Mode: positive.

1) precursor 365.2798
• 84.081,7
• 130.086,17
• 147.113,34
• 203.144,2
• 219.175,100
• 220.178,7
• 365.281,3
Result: C21H37N2O3+; most likely C21H36N2O3 as [M+H]+. No structure assigned. tR 3.6 min.
Possible structures for C21H36N2O3 [M+H]+ (probability): CC(C)(C)c1cc(CNCCCCC(N)C(=O)O)cc(C(C)(C)C)c1O (in silico) (0.20) | something else (0.80)

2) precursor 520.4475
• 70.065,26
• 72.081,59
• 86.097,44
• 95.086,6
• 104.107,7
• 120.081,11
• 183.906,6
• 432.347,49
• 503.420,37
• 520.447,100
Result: The ion is C31H58N3O3+. tR 3.6 min.

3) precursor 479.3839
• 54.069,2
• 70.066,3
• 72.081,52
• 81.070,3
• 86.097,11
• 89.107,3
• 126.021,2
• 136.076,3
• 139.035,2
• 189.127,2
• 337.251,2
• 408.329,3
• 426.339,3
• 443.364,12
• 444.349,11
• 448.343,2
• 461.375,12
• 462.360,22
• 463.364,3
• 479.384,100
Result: C28H51N2O4+; most likely C28H50N2O4 as [M+H]+. No structure assigned. tR 3.6 min.
Possible structures for C28H50N2O4 [M+H]+ (probability): CC(CCC(=O)NCCCCN)C1CCC2C3C(O)C(O)C4CC(O)CCC4(C)C3CCC12C (in silico) (0.17) | Putrescine-CA, CC(CCC(=O)NCCCCN)C1CCC2C3C(O)CC4CC(O)CCC4(C)C3CC(O)C12C (0.04) | something else (0.79)

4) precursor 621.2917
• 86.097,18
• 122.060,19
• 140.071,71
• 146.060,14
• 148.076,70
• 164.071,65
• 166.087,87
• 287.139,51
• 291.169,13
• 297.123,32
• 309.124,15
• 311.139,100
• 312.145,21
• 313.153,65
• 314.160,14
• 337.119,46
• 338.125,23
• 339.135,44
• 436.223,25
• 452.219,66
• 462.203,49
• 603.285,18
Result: C33H41N4O8+; most likely C33H40N4O8 as [M+H]+. No structure assigned. tR 3.7 min.

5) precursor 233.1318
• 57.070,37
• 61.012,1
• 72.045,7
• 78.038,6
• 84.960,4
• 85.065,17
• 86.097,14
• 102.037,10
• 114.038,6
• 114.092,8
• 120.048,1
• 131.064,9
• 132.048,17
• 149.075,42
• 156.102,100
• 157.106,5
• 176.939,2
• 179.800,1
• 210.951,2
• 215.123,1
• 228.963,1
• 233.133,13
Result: The ion is C10H21N2O2S+. tR 3.7 min.

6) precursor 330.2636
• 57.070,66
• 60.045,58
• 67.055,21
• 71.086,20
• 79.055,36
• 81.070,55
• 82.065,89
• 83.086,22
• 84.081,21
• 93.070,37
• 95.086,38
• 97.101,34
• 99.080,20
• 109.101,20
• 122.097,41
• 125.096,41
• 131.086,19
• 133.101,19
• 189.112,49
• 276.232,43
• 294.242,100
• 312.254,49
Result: C18H36NO4+; most likely C18H35NO4 as [M+H]+. No structure assigned. tR 3.8 min.

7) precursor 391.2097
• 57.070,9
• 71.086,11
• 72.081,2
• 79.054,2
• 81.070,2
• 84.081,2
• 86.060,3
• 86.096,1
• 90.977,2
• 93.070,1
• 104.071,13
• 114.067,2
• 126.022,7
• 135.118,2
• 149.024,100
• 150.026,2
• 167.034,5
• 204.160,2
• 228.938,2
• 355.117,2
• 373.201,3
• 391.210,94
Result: C20H32NaO6+; most likely C20H32O6 as [M+Na]+. No structure assigned. tR 3.8 min.

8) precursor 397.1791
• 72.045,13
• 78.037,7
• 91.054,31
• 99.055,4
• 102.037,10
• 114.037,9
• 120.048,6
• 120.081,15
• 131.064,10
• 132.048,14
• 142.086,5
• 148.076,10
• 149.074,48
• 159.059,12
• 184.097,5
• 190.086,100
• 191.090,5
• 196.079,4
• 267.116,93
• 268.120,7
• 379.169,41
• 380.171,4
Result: C19H29N2O5S+; most likely C19H28N2O5S as [M+H]+. No structure assigned. tR 3.8 min.
Possible structures for C19H28N2O5S [M+H]+ (probability): CC(C)(CO)C(O)C(=O)NCCC(=O)NCCSC(=O)Cc1ccccc1 (in silico) (0.24) | something else (0.76)

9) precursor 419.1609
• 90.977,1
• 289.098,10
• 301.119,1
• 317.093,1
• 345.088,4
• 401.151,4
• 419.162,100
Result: C19H28N2NaO5S+; most likely C19H28N2O5S as [M+Na]+. No structure assigned. tR 3.8 min.
Possible structures for C19H28N2O5S [M+Na]+ (probability): CC(C)(CO)C(O)C(=O)NCCC(=O)NCCSC(=O)Cc1ccccc1 (in silico) (0.21) | something else (0.79)

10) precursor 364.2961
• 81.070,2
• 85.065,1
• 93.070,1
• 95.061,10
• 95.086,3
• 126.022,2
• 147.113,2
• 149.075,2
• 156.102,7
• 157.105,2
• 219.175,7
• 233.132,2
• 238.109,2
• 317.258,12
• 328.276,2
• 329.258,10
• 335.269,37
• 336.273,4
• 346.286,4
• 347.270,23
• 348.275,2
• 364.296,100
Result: The ion is C21H38N3O2+. tR 3.9 min.

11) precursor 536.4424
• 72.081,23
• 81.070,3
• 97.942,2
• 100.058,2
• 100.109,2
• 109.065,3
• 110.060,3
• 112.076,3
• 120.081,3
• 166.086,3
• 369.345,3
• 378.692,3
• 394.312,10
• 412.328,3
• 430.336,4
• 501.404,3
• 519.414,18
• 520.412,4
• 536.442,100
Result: The ion is C31H58N3O4+. Class: Steroids and steroid derivatives. tR 3.9 min.

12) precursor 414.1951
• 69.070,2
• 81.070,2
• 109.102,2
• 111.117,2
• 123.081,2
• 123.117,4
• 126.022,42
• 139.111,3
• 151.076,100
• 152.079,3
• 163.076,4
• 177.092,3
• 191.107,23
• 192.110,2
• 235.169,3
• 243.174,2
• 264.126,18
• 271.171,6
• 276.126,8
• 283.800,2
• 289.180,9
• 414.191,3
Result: C20H32NO6S+; most likely C20H31NO6S as [M+H]+. No structure assigned. tR 3.9 min.
Possible structures for C20H31NO6S [M+H]+ (probability): Cc1c(O)cc2c(c1C)OC(C)(CCCC(C)C(=O)NCCS(=O)(=O)O)CC2 (in silico) (0.21) | something else (0.79)

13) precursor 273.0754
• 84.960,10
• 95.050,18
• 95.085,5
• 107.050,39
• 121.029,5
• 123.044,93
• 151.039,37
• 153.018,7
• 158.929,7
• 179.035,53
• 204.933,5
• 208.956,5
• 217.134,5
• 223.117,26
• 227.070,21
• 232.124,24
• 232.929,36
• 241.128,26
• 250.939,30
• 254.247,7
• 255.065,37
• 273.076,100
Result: C15H13O5+; most likely C15H12O5 as [M+H]+. No structure assigned. tR 3.9 min.
Possible structures for C15H12O5 [M+H]+ (probability): BIDD:ER0071, O=C1c2c(O)cc(O)cc2OCC1c1ccc(O)cc1 (0.52) | 6-Hydroxydihydrodaidzein, O=C1c2cc(O)c(O)cc2OCC1c1ccc(O)cc1 (0.18) | 8-Hydroxydihydrodaidzein, O=C1c2ccc(O)c(O)c2OCC1c1ccc(O)cc1 (0.05) | 7,8-dihydroxy-3-(4-hydroxyphenyl)-3,4-dihydrochromen-2-one, O=C1Oc2c(ccc(O)c2O)CC1c1ccc(O)cc1 (0.04) | something else (0.21)

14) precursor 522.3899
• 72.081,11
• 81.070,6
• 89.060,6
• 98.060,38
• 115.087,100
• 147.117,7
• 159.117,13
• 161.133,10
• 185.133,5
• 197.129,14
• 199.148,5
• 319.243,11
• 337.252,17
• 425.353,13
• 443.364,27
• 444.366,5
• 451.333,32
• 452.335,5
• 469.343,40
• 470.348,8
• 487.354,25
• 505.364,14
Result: Level 3: related to the [M+H]+ ion of Citrulline-gMCA, CC(CCC(=O)NC(CCCNC(N)=O)C(=O)O)C1CCC2C3C(O)C(O)C4CC(O)CCC4(C)C3CCC12C, with -CO2 (-43.9898 Da). So [M+H]+ of C29H51N3O5. Treat the relationship as a lead only. tR 4.0 min.

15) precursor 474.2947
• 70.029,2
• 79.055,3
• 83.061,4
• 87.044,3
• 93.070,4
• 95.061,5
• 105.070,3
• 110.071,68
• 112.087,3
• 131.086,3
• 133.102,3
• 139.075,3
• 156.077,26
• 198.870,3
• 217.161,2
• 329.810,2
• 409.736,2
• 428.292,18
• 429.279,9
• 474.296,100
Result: The ion is C26H40N3O5+. tR 4.0 min.

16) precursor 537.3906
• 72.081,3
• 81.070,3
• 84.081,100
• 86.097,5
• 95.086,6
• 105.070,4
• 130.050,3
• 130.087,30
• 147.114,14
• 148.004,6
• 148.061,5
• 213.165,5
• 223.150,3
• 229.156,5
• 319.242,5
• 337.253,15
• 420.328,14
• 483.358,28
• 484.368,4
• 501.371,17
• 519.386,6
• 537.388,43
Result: Level 3: C30H52N2O6 | [M+H]+ | Lys-CA or isomer | CC(CCC(=O)NC(CCCCN)C(=O)O)C1CCC2C3C(O)CC4CC(O)CCC4(C)C3CC(O)C12C Could also be Lys-bMCA (CC(CCC(=O)NC(CCCCN)C(=O)O)C1CCC2C3C(O)C(O)C4CC(O)CCC4(C)C3CCC12C). tR 4.1 min.

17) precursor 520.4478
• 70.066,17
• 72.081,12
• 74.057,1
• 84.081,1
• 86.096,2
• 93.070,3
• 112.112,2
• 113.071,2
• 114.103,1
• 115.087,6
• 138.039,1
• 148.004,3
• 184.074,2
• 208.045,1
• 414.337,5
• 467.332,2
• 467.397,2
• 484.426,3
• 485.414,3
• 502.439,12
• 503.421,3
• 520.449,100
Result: The ion is C31H58N3O3+. tR 4.1 min.

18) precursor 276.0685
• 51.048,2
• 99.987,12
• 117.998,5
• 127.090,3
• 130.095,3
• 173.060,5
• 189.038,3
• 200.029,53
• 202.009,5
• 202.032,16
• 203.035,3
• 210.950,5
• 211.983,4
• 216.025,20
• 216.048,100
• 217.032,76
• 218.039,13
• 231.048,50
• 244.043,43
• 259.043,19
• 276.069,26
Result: The ion is C14H14NO3S+. tR 4.2 min.

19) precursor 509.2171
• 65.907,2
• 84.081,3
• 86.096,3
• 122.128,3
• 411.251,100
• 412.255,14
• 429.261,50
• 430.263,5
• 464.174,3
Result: C24H38NaO8S+; most likely C24H38O8S as [M+Na]+. No structure assigned. tR 4.2 min.
Possible structures for C24H38O8S [M+Na]+ (probability): CC(CCC(=O)O)C1CCC2C3C(O)CC4CC(OS(=O)(=O)O)CCC4(C)C3CC(=O)C12C (in silico) (0.13) | CC(CCC(=O)O)C1CCC2C3C(OS(=O)(=O)O)CC4CC(=O)CCC4(C)C3CC(O)C12C (0.13) | CC(CCC(=O)O)C1CCC2C3C(=O)CC4CC(O)CCC4(C)C3CC(OS(=O)(=O)O)C12C (in silico) (0.03) | something else (0.71)

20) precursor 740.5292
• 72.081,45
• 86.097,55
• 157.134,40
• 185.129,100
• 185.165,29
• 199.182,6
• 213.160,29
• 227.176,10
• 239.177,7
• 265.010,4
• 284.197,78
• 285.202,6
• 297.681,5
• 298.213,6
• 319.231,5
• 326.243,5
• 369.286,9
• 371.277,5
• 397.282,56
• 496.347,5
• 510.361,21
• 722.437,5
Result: C37H70N7O8+; most likely C37H69N7O8 as [M+H]+. No structure assigned. tR 4.2 min.
